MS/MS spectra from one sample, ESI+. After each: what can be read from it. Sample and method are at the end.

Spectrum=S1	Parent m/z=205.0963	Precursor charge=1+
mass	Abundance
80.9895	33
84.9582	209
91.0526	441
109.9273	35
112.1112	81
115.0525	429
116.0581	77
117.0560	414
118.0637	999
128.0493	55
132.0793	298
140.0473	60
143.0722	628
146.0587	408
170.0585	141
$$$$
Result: Ion C11H13N2O2+, likely [M+H]+ of C11H12N2O2; structure open. tR 1.3 min.
Candidates for C11H12N2O2 [M+H]+, with the chance of each: Tryptophan, NC(Cc1c[nH]c2ccccc12)C(=O)O, p=0.30; not listed, p=0.70
Peaks: 91.0526 C7H7+; 115.0525 C9H7+ (loss of C2H6N2O2); 117.0560 C8H7N+•; 118.0637 C8H8N+ (loss of C3H5NO2); 128.0493 C9H6N+ (loss of C2H7NO2); 132.0793 C9H10N+ (loss of C2H3NO2); 143.0722 C10H9N+•; 146.0587 C9H8NO+ (loss of C2H5NO); 170.0585 C11H8NO+ (loss of H2O + NH3)

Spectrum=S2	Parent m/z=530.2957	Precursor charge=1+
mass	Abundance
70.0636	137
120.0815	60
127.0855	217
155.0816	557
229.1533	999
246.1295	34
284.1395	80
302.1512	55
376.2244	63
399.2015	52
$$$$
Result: Ion C27H40N5O6+, likely [M+H]+ of C27H39N5O6; structure open. Class: Polypeptides. tR 3.3 min.
Candidates for C27H39N5O6 [M+H]+, with the chance of each: CCC(C)C(NC(=O)C1CCCN1C(=O)C(Cc1ccccc1)NC(=O)C1CCCN1C(=O)CN)C(=O)O, p=0.49; CC(C)CC(NC(=O)C1CCCN1C(=O)C(Cc1ccccc1)NC(=O)C1CCCN1C(=O)CN)C(=O)O, p=0.21; not listed, p=0.30
Peaks: 70.0636 C4H8N+; 127.0855 C6H11N2O+; 229.1533 C11H21N2O3+; 376.2244 C25H30NO2+

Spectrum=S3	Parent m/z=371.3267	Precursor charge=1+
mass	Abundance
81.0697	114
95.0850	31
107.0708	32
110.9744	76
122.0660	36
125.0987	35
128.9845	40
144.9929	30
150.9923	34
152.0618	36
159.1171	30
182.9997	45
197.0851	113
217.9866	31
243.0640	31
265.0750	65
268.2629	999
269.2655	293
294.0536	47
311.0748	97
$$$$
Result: Composition C21H43N2O3+; not identified further. tR 5.8 min.
Peaks: 81.0697 C6H9+; 268.2629 C17H34NO+

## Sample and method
MS platform: impact
Medium: SCFM1 with 0.5% porcine gastric mucin
Run type: medium control
Time: 72 h
Dataset: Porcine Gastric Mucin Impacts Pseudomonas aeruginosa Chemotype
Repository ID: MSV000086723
